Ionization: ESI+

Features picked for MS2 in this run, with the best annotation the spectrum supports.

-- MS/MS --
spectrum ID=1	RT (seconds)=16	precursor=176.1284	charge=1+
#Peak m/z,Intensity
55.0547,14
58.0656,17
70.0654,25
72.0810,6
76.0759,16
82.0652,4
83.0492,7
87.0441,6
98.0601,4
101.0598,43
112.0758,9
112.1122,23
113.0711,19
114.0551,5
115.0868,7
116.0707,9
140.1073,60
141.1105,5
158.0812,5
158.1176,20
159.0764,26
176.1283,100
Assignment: Likely formula C8H17NO3 ([M+H]+, ion C8H18NO3+). Estimated probability 0.97.
Annotated peaks: 55.0547 C4H7+ | 58.0656 C3H8N+ | 70.0654 C4H8N+ | 72.0810 C4H10N+ | 76.0759 C3H10NO+ | 82.0652 C5H8N+ (C3H10O3 lost) | 83.0492 C5H7O+ (C3H11NO2 lost) | 87.0441 C4H7O2+ (C4H11NO lost) | 98.0601 C5H8NO+ (C3H10O2 lost) | 101.0598 C5H9O2+ (C3H9NO lost) | 112.0758 C6H10NO+ (C2H8O2 lost) | 112.1122 C7H14N+ (CH2O2 + H2O lost) | 114.0551 C5H8NO2+ (C3H10O lost) | 116.0707 C5H10NO2+ (C3H8O lost) | 140.1073 C8H14NO+ (2 H2O lost) | 158.1176 C8H16NO2+ (H2O lost) | 176.1283 precursor
Chance of each structure for C8H17NO3 [M+H]+: 5-(2-hydroxypropylamino)pentanoic acid, CC(O)CNCCCCC(=O)O (0.33) | 5-(1-hydroxypropan-2-ylamino)pentanoic acid, CC(CO)NCCCCC(=O)O (0.06) | not listed (0.61)

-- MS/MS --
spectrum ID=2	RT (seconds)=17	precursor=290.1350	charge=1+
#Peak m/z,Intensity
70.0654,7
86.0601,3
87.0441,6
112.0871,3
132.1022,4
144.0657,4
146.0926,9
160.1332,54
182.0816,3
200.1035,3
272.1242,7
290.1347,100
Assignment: Best ion formula, uncertain: C11H20N3O6+. Estimated probability 0.77.
Annotated peaks: 70.0654 C4H8N+ | 86.0601 C4H8NO+ | 87.0441 C4H7O2+ | 112.0871 C5H10N3+ | 132.1022 C6H14NO2+ | 144.0657 C6H10NO3+ | 146.0926 C5H12N3O2+ | 160.1332 C8H18NO2+ | 182.0816 C9H12NO3+ | 200.1035 C8H14N3O3+ (C3H6O3 lost) | 272.1242 C11H18N3O5+ (H2O lost) | 290.1347 precursor

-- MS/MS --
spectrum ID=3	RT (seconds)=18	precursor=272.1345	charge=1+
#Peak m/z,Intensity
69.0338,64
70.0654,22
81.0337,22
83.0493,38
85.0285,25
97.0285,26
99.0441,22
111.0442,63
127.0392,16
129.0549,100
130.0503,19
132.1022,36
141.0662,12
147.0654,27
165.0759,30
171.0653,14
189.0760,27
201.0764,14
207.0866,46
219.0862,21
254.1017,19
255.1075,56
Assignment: The ion is C9H22NO8+. Estimated probability 1.00.
Annotated peaks: 69.0338 C4H5O+ | 81.0337 C5H5O+ | 83.0493 C5H7O+ | 85.0285 C4H5O2+ | 97.0285 C5H5O2+ | 99.0441 C5H7O2+ | 111.0442 C6H7O2+ | 127.0392 C6H7O3+ | 129.0549 C6H9O3+ | 147.0654 C6H11O4+ | 165.0759 C6H13O5+ | 171.0653 C8H11O4+ | 189.0760 C8H13O5+ (CH9NO3 lost) | 201.0764 C9H13O5+ (H9NO3 lost) | 207.0866 C8H15O6+ (CH7NO2 lost) | 219.0862 C9H15O6+ (2 H2O + NH3 lost) | 255.1075 C9H19O8+ (NH3 lost)

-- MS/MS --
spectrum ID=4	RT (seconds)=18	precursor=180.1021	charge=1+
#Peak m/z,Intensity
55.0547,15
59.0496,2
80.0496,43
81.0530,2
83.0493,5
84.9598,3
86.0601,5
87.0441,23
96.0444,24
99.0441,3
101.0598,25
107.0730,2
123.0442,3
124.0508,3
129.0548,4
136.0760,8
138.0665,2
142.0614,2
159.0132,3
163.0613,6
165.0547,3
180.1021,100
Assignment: The ion is C10H14NO2+. Estimated probability 0.99.
Annotated peaks: 55.0547 C4H7+ | 59.0496 C3H7O+ | 80.0496 C5H6N+ | 83.0493 C5H7O+ (C5H7NO lost) | 86.0601 C4H8NO+ (C6H6O lost) | 87.0441 C4H7O2+ (C6H7N lost) | 96.0444 C5H6NO+ (C5H8O lost) | 99.0441 C5H7O2+ (C5H7N lost) | 101.0598 C5H9O2+ (C5H5N lost) | 123.0442 C7H7O2+ (C3H7N lost) | 136.0760 C8H10NO+ (C2H4O lost) | 180.1021 precursor
Chance of each structure for C10H14NO2 [M]+: carboxybutylpyridinium, O=C(O)CCCC[n+]1ccccc1 (0.26) | not listed (0.74)

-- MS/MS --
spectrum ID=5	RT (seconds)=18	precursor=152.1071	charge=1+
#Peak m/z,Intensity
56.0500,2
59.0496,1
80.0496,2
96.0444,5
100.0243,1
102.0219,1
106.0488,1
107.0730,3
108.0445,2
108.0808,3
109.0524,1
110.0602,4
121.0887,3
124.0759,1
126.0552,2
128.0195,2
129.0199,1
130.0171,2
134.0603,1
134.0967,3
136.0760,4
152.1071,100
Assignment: Likely formula C9H13NO ([M+H]+, ion C9H14NO+). Estimated probability 0.71.
Annotated peaks: 56.0500 C3H6N+ (C6H8O lost) | 59.0496 C3H7O+ (C6H7N lost) | 80.0496 C5H6N+ (C4H8O lost) | 96.0444 C5H6NO+ (C4H8 lost) | 107.0730 C7H9N+• | 108.0445 C6H6NO+ (C3H8 lost) | 108.0808 C7H10N+ (C2H4O lost) | 109.0524 C6H7NO+• | 110.0602 C6H8NO+ (C3H6 lost) | 121.0887 C8H11N+• | 124.0759 C7H10NO+ (C2H4 lost) | 134.0967 C9H12N+ (H2O lost) | 136.0760 C8H10NO+ (CH4 lost) | 152.1071 precursor
Chance of each structure for C9H13NO [M+H]+: CC1CC(=O)C2=C1CCCN2 (0.10) | not listed (0.90)

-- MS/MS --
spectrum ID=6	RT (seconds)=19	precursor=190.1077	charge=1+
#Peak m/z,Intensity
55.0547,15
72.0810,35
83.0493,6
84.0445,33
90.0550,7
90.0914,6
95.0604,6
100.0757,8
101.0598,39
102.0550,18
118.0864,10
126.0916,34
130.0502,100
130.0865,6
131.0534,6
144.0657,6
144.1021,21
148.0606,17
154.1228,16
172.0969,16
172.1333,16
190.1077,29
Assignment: The ion is C8H16NO4+. Likely class: Carboxylic acids and derivatives. Estimated probability 1.00.
Annotated peaks: 55.0547 C4H7+ | 72.0810 C4H10N+ | 83.0493 C5H7O+ | 84.0445 C4H6NO+ | 90.0550 C3H8NO2+ | 90.0914 C4H12NO+ | 100.0757 C5H10NO+ (C3H6O3 lost) | 101.0598 C5H9O2+ (C3H7NO2 lost) | 102.0550 C4H8NO2+ (C4H8O2 lost) | 118.0864 C5H12NO2+ (C3H4O2 lost) | 126.0916 C7H12NO+ (CH2O2 + H2O lost) | 130.0502 C5H8NO3+ (C3H8O lost) | 130.0865 C6H12NO2+ (C2H4O2 lost) | 144.0657 C6H10NO3+ (C2H6O lost) | 144.1021 C7H14NO2+ (CH2O2 lost) | 148.0606 C5H10NO4+ (C3H6 lost) | 172.0969 C8H14NO3+ (H2O lost) | 190.1077 precursor

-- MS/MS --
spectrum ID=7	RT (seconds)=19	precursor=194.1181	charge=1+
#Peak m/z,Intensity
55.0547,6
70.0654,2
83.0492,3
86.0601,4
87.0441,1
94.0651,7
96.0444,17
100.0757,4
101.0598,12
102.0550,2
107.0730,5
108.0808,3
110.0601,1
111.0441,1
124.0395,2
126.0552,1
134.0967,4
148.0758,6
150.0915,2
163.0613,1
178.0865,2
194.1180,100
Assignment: The ion is C11H16NO2+. Estimated probability 0.93.
Annotated peaks: 55.0547 C4H7+ | 70.0654 C4H8N+ | 83.0492 C5H7O+ | 86.0601 C4H8NO+ | 87.0441 C4H7O2+ | 94.0651 C6H8N+ | 96.0444 C5H6NO+ (C6H10O lost) | 100.0757 C5H10NO+ (C6H6O lost) | 101.0598 C5H9O2+ (C6H7N lost) | 102.0550 C4H8NO2+ (C7H8 lost) | 107.0730 C7H9N+• | 108.0808 C7H10N+ (C4H6O2 lost) | 110.0601 C6H8NO+ (C5H8O lost) | 111.0441 C6H7O2+ (C5H9N lost) | 124.0395 C6H6NO2+ (C5H10 lost) | 126.0552 C6H8NO2+ (C5H8 lost) | 134.0967 C9H12N+ (C2H4O2 lost) | 148.0758 C9H10NO+ (C2H6O lost) | 150.0915 C9H12NO+ (C2H4O lost) | 178.0865 C10H12NO2+ (CH4 lost) | 194.1180 precursor

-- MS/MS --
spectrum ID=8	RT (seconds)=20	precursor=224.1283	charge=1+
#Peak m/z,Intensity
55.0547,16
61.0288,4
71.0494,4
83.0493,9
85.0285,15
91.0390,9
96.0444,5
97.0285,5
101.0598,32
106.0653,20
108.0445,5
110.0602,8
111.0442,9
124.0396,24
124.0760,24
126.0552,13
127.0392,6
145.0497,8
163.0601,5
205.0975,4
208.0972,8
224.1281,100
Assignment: Level 4: C12H18NO3+.
Annotated peaks: 55.0547 C4H7+ | 61.0288 C2H5O2+ | 71.0494 C4H7O+ | 83.0493 C5H7O+ | 85.0285 C4H5O2+ | 91.0390 C3H7O3+ | 96.0444 C5H6NO+ | 97.0285 C5H5O2+ | 101.0598 C5H9O2+ | 106.0653 C7H8N+ | 108.0445 C6H6NO+ | 110.0602 C6H8NO+ | 111.0442 C6H7O2+ | 124.0396 C6H6NO2+ | 124.0760 C7H10NO+ | 126.0552 C6H8NO2+ (C6H10O lost) | 127.0392 C6H7O3+ (C6H11N lost) | 208.0972 C11H14NO3+ (CH4 lost) | 224.1281 precursor

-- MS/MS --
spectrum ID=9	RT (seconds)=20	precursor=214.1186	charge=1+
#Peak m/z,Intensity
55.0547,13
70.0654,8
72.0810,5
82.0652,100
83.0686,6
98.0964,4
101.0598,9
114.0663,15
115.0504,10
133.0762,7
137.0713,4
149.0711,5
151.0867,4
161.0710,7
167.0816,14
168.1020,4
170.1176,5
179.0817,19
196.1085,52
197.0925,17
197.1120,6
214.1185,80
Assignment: The ion is C9H16N3O3+. Estimated probability 0.98.
Annotated peaks: 55.0547 C4H7+ | 70.0654 C4H8N+ | 72.0810 C4H10N+ | 82.0652 C5H8N+ | 98.0964 C6H12N+ | 101.0598 C5H9O2+ | 114.0663 C4H8N3O+ | 115.0504 C4H7N2O2+ (C5H9NO lost) | 133.0762 C8H9N2+ (CH7NO3 lost) | 137.0713 C7H9N2O+ (C2H7NO2 lost) | 149.0711 C8H9N2O+ (CH7NO2 lost) | 151.0867 C8H11N2O+ (CH5NO2 lost) | 161.0710 C9H9N2O+ (2 H2O + NH3 lost) | 167.0816 C8H11N2O2+ (CH5NO lost) | 179.0817 C9H11N2O2+ (H2O + NH3 lost) | 196.1085 C9H14N3O2+ (H2O lost) | 197.0925 C9H13N2O3+ (NH3 lost) | 214.1185 precursor

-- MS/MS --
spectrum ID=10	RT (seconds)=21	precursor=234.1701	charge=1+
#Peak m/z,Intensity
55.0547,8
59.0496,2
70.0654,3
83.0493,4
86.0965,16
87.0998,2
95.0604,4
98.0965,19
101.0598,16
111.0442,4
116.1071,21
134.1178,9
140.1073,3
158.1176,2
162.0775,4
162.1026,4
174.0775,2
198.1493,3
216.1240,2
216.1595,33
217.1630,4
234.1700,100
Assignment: Likely formula C11H23NO4 ([M+H]+, ion C11H24NO4+). Estimated probability 0.96.
Annotated peaks: 55.0547 C4H7+ | 59.0496 C3H7O+ | 70.0654 C4H8N+ | 83.0493 C5H7O+ | 86.0965 C5H12N+ | 98.0965 C6H12N+ | 101.0598 C5H9O2+ | 111.0442 C6H7O2+ | 116.1071 C6H14NO+ | 134.1178 C6H16NO2+ | 140.1073 C8H14NO+ (C3H10O3 lost) | 158.1176 C8H16NO2+ (C3H8O2 lost) | 198.1493 C11H20NO2+ (2 H2O lost) | 216.1595 C11H22NO3+ (H2O lost) | 234.1700 precursor
Chance of each structure for C11H23NO4 [M+H]+: CC(O)CN(CCCCC(=O)O)CC(C)O (in silico) (0.11) | not listed (0.89)

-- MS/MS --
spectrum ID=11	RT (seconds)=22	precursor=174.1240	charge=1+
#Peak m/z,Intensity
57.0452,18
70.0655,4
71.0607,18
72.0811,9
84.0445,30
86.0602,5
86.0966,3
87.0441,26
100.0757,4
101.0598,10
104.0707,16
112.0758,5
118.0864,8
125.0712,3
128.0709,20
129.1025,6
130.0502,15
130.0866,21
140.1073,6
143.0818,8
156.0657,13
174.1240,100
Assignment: Likely formula C7H15N3O2 ([M+H]+, ion C7H16N3O2+). Estimated probability 0.93.
Annotated peaks: 57.0452 C2H5N2+ | 70.0655 C4H8N+ | 71.0607 C3H7N2+ | 72.0811 C4H10N+ | 84.0445 C4H6NO+ (C3H10N2O lost) | 86.0602 C4H8NO+ (C3H8N2O lost) | 86.0966 C5H12N+ (C2H4N2O2 lost) | 87.0441 C4H7O2+ (C3H9N3 lost) | 100.0757 C5H10NO+ (C2H6N2O lost) | 101.0598 C5H9O2+ (C2H7N3 lost) | 104.0707 C4H10NO2+ (C3H6N2 lost) | 112.0758 C6H10NO+ (CH6N2O lost) | 118.0864 C5H12NO2+ (C2H4N2 lost) | 125.0712 C6H9N2O+ (CH7NO lost) | 128.0709 C6H10NO2+ (CH6N2 lost) | 129.1025 C6H13N2O+ (CH3NO lost) | 130.0866 C6H12NO2+ (CH4N2 lost) | 143.0818 C6H11N2O2+ (CH5N lost) | 174.1240 precursor
Chance of each structure for C7H15N3O2 [M+H]+: CN=C(NC)NCCCC(=O)O (in silico) (0.21) | not listed (0.79)

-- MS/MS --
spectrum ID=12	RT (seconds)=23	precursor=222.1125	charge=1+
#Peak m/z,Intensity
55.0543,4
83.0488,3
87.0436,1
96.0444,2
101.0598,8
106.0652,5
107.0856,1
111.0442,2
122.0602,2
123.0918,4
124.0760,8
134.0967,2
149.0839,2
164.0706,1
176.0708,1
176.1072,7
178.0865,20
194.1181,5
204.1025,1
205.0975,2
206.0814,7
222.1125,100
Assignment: Likely formula C12H15NO3 ([M+H]+, ion C12H16NO3+). Estimated probability 0.73.
Annotated peaks: 55.0543 C4H7+ | 83.0488 C5H7O+ | 87.0436 C4H7O2+ | 96.0444 C5H6NO+ | 101.0598 C5H9O2+ | 106.0652 C7H8N+ | 107.0856 C8H11+ | 111.0442 C6H7O2+ | 122.0602 C7H8NO+ | 124.0760 C7H10NO+ (C5H6O2 lost) | 134.0967 C9H12N+ (C3H4O3 lost) | 149.0839 C9H11NO+• | 164.0706 C9H10NO2+ (C3H6O lost) | 176.0708 C10H10NO2+ (C2H6O lost) | 176.1072 C11H14NO+ (CH2O2 lost) | 178.0865 C10H12NO2+ (C2H4O lost) | 194.1181 C11H16NO2+ (CO lost) | 204.1025 C12H14NO2+ (H2O lost) | 206.0814 C11H12NO3+ (CH4 lost) | 222.1125 precursor

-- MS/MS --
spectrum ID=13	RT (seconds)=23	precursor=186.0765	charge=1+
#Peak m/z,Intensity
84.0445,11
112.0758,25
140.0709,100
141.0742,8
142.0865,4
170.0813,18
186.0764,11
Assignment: The ion is C8H12NO4+. Estimated probability 1.00.
Annotated peaks: 84.0445 C4H6NO+ | 112.0758 C6H10NO+ (C2H2O3 lost) | 140.0709 C7H10NO2+ (CH2O2 lost) | 142.0865 C7H12NO2+ (CO2 lost) | 186.0764 precursor
Chance of each structure for C8H11NO4 [M+H]+: 1-(2-oxopropanoyl)pyrrolidine-2-carboxylic acid, CC(=O)C(=O)N1CCCC1C(=O)O (0.23) | not listed (0.77)

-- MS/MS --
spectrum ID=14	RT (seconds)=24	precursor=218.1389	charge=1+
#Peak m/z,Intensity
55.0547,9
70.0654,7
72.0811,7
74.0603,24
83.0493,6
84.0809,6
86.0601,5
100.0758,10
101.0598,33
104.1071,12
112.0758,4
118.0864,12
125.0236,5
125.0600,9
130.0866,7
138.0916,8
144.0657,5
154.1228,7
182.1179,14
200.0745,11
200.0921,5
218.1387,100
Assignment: The ion is C10H20NO4+. Estimated probability 1.00.
Annotated peaks: 55.0547 C4H7+ | 70.0654 C4H8N+ | 72.0811 C4H10N+ | 74.0603 C3H8NO+ | 83.0493 C5H7O+ | 84.0809 C5H10N+ | 86.0601 C4H8NO+ | 100.0758 C5H10NO+ | 101.0598 C5H9O2+ | 104.1071 C5H14NO+ | 112.0758 C6H10NO+ | 118.0864 C5H12NO2+ | 125.0600 C7H9O2+ (C3H11NO2 lost) | 130.0866 C6H12NO2+ (C4H8O2 lost) | 138.0916 C8H12NO+ (C2H8O3 lost) | 144.0657 C6H10NO3+ (C4H10O lost) | 154.1228 C9H16NO+ (CH2O2 + H2O lost) | 182.1179 C10H16NO2+ (2 H2O lost) | 218.1387 precursor

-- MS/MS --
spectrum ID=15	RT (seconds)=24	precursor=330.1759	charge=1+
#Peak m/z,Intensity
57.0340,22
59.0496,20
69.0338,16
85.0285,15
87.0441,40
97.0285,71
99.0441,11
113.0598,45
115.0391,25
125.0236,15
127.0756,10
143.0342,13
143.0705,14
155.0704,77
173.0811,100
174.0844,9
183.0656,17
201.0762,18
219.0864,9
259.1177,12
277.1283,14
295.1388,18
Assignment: Likely formula C12H24O9 ([M+NH4]+, ion C12H28NO9+). Estimated probability 0.93.
Annotated peaks: 57.0340 C3H5O+ | 59.0496 C3H7O+ | 69.0338 C4H5O+ | 85.0285 C4H5O2+ | 87.0441 C4H7O2+ | 97.0285 C5H5O2+ | 99.0441 C5H7O2+ | 113.0598 C6H9O2+ | 115.0391 C5H7O3+ | 125.0236 C6H5O3+ | 127.0756 C7H11O2+ | 143.0342 C6H7O4+ | 143.0705 C7H11O3+ | 155.0704 C8H11O3+ | 173.0811 C8H13O4+ | 183.0656 C9H11O4+ | 201.0762 C9H13O5+ | 219.0864 C9H15O6+ | 259.1177 C12H19O6+ (H9NO3 lost) | 277.1283 C12H21O7+ (2 H2O + NH3 lost) | 295.1388 C12H23O8+ (H2O + NH3 lost)

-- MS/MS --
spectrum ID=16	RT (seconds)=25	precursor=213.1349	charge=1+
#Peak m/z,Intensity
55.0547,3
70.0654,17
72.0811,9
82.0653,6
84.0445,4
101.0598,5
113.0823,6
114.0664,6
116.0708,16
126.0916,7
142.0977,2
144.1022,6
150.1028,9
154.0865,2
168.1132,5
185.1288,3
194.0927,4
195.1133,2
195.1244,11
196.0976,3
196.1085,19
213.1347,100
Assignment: Likely formula C9H16N4O2 ([M+H]+, ion C9H17N4O2+). Estimated probability 0.83.
Annotated peaks: 55.0547 C4H7+ | 70.0654 C4H8N+ | 72.0811 C4H10N+ | 82.0653 C5H8N+ | 84.0445 C4H6NO+ | 101.0598 C5H9O2+ | 113.0823 C4H9N4+ | 114.0664 C4H8N3O+ (C5H9NO lost) | 116.0708 C5H10NO2+ (C4H7N3 lost) | 126.0916 C7H12NO+ (C2H5N3O lost) | 142.0977 C6H12N3O+ (C3H5NO lost) | 144.1022 C7H14NO2+ (C2H3N3 lost) | 150.1028 C8H12N3+ (CH5NO2 lost) | 154.0865 C8H12NO2+ (CH5N3 lost) | 168.1132 C8H14N3O+ (CH3NO lost) | 195.1244 C9H15N4O+ (H2O lost) | 196.1085 C9H14N3O2+ (NH3 lost) | 213.1347 precursor

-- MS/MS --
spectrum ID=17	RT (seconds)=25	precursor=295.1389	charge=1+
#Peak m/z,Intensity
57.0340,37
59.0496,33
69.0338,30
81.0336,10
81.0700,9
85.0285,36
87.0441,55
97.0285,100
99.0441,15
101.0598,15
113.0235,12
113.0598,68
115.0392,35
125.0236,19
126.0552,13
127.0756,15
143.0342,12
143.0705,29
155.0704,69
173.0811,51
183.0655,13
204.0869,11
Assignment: The ion is C12H23O8+. Estimated probability 0.91. Co-elutes with 15, which gives this ion as a fragment: possibly formed in the source.
Annotated peaks: 57.0340 C3H5O+ | 59.0496 C3H7O+ | 69.0338 C4H5O+ | 81.0336 C5H5O+ | 81.0700 C6H9+ | 85.0285 C4H5O2+ | 87.0441 C4H7O2+ | 97.0285 C5H5O2+ | 99.0441 C5H7O2+ | 101.0598 C5H9O2+ | 113.0235 C5H5O3+ | 113.0598 C6H9O2+ | 115.0392 C5H7O3+ | 125.0236 C6H5O3+ | 127.0756 C7H11O2+ | 143.0342 C6H7O4+ | 143.0705 C7H11O3+ | 155.0704 C8H11O3+ | 173.0811 C8H13O4+ | 183.0655 C9H11O4+

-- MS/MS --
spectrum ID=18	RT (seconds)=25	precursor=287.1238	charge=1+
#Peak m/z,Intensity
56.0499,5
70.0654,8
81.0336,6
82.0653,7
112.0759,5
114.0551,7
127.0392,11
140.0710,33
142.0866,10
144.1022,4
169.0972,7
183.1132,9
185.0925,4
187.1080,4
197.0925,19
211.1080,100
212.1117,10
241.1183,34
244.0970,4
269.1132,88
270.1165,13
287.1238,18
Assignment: Likely formula C12H18N2O6 ([M+H]+, ion C12H19N2O6+). Estimated probability 0.81.
Annotated peaks: 56.0499 C3H6N+ | 70.0654 C4H8N+ | 81.0336 C5H5O+ | 82.0653 C5H8N+ | 112.0759 C6H10NO+ | 114.0551 C5H8NO2+ | 127.0392 C6H7O3+ | 140.0710 C7H10NO2+ | 142.0866 C7H12NO2+ | 144.1022 C7H14NO2+ | 169.0972 C8H13N2O2+ | 183.1132 C9H15N2O2+ | 185.0925 C8H13N2O3+ | 187.1080 C8H15N2O3+ | 197.0925 C9H13N2O3+ (C3H6O3 lost) | 211.1080 C10H15N2O3+ (C2H4O3 lost) | 241.1183 C11H17N2O4+ (CH2O2 lost) | 269.1132 C12H17N2O5+ (H2O lost) | 287.1238 precursor

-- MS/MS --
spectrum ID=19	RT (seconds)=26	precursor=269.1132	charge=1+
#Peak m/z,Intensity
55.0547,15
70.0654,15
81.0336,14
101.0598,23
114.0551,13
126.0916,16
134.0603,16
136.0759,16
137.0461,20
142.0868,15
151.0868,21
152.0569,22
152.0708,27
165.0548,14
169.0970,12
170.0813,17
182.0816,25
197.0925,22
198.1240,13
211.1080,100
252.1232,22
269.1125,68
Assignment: The ion is C12H17N2O5+. Likely class: Carboxylic acids and derivatives. Estimated probability 1.00.
Annotated peaks: 55.0547 C4H7+ | 70.0654 C4H8N+ | 81.0336 C5H5O+ | 101.0598 C5H9O2+ | 114.0551 C5H8NO2+ | 126.0916 C7H12NO+ | 134.0603 C8H8NO+ | 136.0759 C8H10NO+ | 142.0868 C7H12NO2+ | 151.0868 C8H11N2O+ | 152.0708 C8H10NO2+ | 165.0548 C9H9O3+ | 169.0970 C8H13N2O2+ | 170.0813 C8H12NO3+ (C4H5NO2 lost) | 182.0816 C9H12NO3+ (C3H5NO2 lost) | 197.0925 C9H13N2O3+ (C3H4O2 lost) | 211.1080 C10H15N2O3+ (C2H2O2 lost) | 269.1125 precursor

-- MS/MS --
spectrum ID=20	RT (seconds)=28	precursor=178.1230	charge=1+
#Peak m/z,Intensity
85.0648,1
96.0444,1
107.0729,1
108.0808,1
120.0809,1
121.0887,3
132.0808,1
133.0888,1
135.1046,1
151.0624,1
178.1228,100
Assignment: The ion is C11H16NO+. Estimated probability 0.98.
Annotated peaks: 85.0648 C5H9O+ (C6H7N lost) | 96.0444 C5H6NO+ (C6H10 lost) | 107.0729 C7H9N+• | 108.0808 C7H10N+ (C4H6O lost) | 120.0809 C8H10N+ (C3H6O lost) | 121.0887 C8H11N+• | 132.0808 C9H10N+ (C2H6O lost) | 135.1046 C9H13N+• | 178.1228 precursor
